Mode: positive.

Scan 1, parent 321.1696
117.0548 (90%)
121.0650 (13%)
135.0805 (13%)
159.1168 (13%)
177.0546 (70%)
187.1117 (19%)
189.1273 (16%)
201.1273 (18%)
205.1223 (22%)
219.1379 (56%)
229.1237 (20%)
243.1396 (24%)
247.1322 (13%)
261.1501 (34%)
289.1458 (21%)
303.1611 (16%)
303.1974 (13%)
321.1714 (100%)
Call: Ion formula C18H25O5+; adduct and structure open. Confidence 0.97. Retention time: 543 s.
Peak assignments: m/z 117.0548 C5H9O3+ | m/z 121.0650 C8H9O+ | m/z 135.0805 C9H11O+ | m/z 159.1168 C12H15+ | m/z 177.0546 C10H9O3+ | m/z 187.1117 C13H15O+ | m/z 189.1273 C13H17O+ | m/z 201.1273 C14H17O+ | m/z 205.1223 C13H17O2+ | m/z 219.1379 C14H19O2+ | m/z 247.1322 C15H19O3+ | m/z 321.1714 C18H25O5+ (precursor)

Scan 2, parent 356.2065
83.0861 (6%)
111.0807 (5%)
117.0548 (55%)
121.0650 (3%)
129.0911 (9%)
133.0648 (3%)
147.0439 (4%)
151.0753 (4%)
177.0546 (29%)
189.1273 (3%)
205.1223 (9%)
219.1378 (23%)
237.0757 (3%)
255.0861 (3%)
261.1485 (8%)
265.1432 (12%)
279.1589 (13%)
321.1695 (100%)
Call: Ion formula C18H30NO6+; adduct and structure open. Confidence 1.00. Retention time: 541 s.
Peak assignments: m/z 83.0861 C6H11+ | m/z 111.0807 C7H11O+ | m/z 117.0548 C5H9O3+ | m/z 129.0911 C7H13O2+ | m/z 177.0546 C10H9O3+ | m/z 205.1223 C13H17O2+ | m/z 219.1378 C14H19O2+ | m/z 261.1485 C16H21O3+ | m/z 265.1432 C15H21O4+ | m/z 279.1589 C16H23O4+ | m/z 321.1695 C18H25O5+

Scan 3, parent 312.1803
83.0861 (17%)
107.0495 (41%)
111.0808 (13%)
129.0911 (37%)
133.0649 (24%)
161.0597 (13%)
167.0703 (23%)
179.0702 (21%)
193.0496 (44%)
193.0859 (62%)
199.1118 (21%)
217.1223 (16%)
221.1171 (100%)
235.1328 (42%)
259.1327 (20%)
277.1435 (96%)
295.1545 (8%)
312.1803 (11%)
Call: Ion formula C16H26NO5+; adduct and structure open. Confidence 0.97. Retention time: 542 s.
Peak assignments: m/z 83.0861 C6H11+ | m/z 107.0495 C7H7O+ | m/z 111.0808 C7H11O+ | m/z 129.0911 C7H13O2+ | m/z 133.0649 C9H9O+ | m/z 161.0597 C10H9O2+ | m/z 167.0703 C9H11O3+ | m/z 179.0702 C10H11O3+ | m/z 193.0859 C11H13O3+ | m/z 199.1118 C14H15O+ | m/z 217.1223 C14H17O2+ | m/z 221.1171 C13H17O3+ | m/z 235.1328 C14H19O3+ | m/z 259.1327 C16H19O3+ | m/z 277.1435 C16H21O4+ | m/z 295.1545 C16H23O5+ | m/z 312.1803 C16H26NO5+ (precursor)

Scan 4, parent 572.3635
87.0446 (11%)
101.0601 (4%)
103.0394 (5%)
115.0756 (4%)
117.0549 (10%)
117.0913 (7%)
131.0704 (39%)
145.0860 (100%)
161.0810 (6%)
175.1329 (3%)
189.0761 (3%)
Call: C26H54NO12+; most likely C26H50O12 as [M+NH4]+. No structure assigned. Confidence 0.96. Retention time: 539 s.
Structure candidates for C26H50O12 [M+NH4]+, most likely first: C=CCOCCOCCOCCOCCOCCOCCOCCOCCOCCOCCC(=O)OCC, p=0.11 | CCOC(=O)CCOCCOCCOCCOCCOCCOCCOCCOCCC(=O)OC(C)(C)C, p=0.05 | something else, p=0.84
Peak assignments: m/z 87.0446 C4H7O2+ | m/z 103.0394 C4H7O3+ | m/z 117.0549 C5H9O3+ | m/z 117.0913 C6H13O2+ | m/z 131.0704 C6H11O3+ | m/z 145.0860 C7H13O3+ | m/z 161.0810 C7H13O4+

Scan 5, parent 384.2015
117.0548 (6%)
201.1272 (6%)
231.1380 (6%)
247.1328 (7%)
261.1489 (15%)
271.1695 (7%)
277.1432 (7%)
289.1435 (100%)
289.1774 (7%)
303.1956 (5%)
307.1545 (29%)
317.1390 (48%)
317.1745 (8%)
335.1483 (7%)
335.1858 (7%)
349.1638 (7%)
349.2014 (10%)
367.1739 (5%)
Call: C19H30NO7+; most likely C19H26O7 as [M+NH4]+. No structure assigned. Confidence 1.00. Retention time: 539 s.
Peak assignments: m/z 117.0548 C5H9O3+ | m/z 201.1272 C14H17O+ | m/z 231.1380 C15H19O2+ | m/z 247.1328 C15H19O3+ | m/z 261.1489 C16H21O3+ | m/z 271.1695 C18H23O2+ | m/z 277.1432 C16H21O4+ | m/z 289.1435 C17H21O4+ | m/z 307.1545 C17H23O5+ | m/z 317.1390 C18H21O5+

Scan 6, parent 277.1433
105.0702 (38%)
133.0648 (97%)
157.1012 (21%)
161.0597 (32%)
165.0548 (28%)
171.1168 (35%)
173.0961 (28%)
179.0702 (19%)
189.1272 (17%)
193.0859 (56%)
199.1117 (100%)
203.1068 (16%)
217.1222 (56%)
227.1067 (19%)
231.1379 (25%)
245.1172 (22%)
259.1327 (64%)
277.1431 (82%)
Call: Ion formula C16H21O4+; adduct and structure open. Confidence 1.00. Retention time: 543 s.
Peak assignments: m/z 105.0702 C8H9+ | m/z 133.0648 C9H9O+ | m/z 157.1012 C12H13+ | m/z 161.0597 C10H9O2+ | m/z 165.0548 C9H9O3+ | m/z 171.1168 C13H15+ | m/z 173.0961 C12H13O+ | m/z 179.0702 C10H11O3+ | m/z 189.1272 C13H17O+ | m/z 193.0859 C11H13O3+ | m/z 199.1117 C14H15O+ | m/z 203.1068 C13H15O2+ | m/z 217.1222 C14H17O2+ | m/z 227.1067 C15H15O2+ | m/z 231.1379 C15H19O2+ | m/z 245.1172 C15H17O3+ | m/z 259.1327 C16H19O3+ | m/z 277.1431 C16H21O4+ (precursor)

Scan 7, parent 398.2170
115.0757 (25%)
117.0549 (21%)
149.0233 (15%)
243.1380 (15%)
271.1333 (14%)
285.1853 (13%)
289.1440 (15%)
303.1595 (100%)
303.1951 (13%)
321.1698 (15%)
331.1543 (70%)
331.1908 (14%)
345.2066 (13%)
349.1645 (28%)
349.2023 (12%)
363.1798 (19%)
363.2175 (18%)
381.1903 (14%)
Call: C20H32NO7+; most likely C20H28O7 as [M+NH4]+. No structure assigned. Confidence 0.97. Retention time: 542 s.
Peak assignments: m/z 115.0757 C6H11O2+ | m/z 117.0549 C5H9O3+ | m/z 149.0233 C8H5O3+ | m/z 271.1333 C17H19O3+ | m/z 285.1853 C19H25O2+ | m/z 289.1440 C17H21O4+ | m/z 303.1595 C18H23O4+ | m/z 303.1951 C19H27O3+ | m/z 321.1698 C18H25O5+ | m/z 331.1543 C19H23O5+ | m/z 349.1645 C19H25O6+ | m/z 363.1798 C20H27O6+ | m/z 381.1903 C20H29O7+

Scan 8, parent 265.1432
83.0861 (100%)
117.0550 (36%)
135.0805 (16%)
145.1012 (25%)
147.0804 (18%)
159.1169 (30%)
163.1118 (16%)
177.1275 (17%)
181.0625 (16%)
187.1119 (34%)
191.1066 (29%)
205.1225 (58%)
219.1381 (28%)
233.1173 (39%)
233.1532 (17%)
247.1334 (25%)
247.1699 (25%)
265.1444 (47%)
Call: Ion formula C15H21O4+; adduct and structure open. Confidence 1.00. Retention time: 539 s.
Peak assignments: m/z 83.0861 C6H11+ | m/z 117.0550 C5H9O3+ | m/z 135.0805 C9H11O+ | m/z 145.1012 C11H13+ | m/z 147.0804 C10H11O+ | m/z 159.1169 C12H15+ | m/z 163.1118 C11H15O+ | m/z 177.1275 C12H17O+ | m/z 187.1119 C13H15O+ | m/z 191.1066 C12H15O2+ | m/z 205.1225 C13H17O2+ | m/z 219.1381 C14H19O2+ | m/z 233.1173 C14H17O3+ | m/z 247.1334 C15H19O3+ | m/z 265.1444 C15H21O4+ (precursor)

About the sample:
Source given for the study: environmental samples
Instrument: Q Exactive
Preparation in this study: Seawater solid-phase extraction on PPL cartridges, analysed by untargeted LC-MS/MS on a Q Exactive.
Sample: extract: PPL solid-phase extraction; material: coastal sea water DOM
Data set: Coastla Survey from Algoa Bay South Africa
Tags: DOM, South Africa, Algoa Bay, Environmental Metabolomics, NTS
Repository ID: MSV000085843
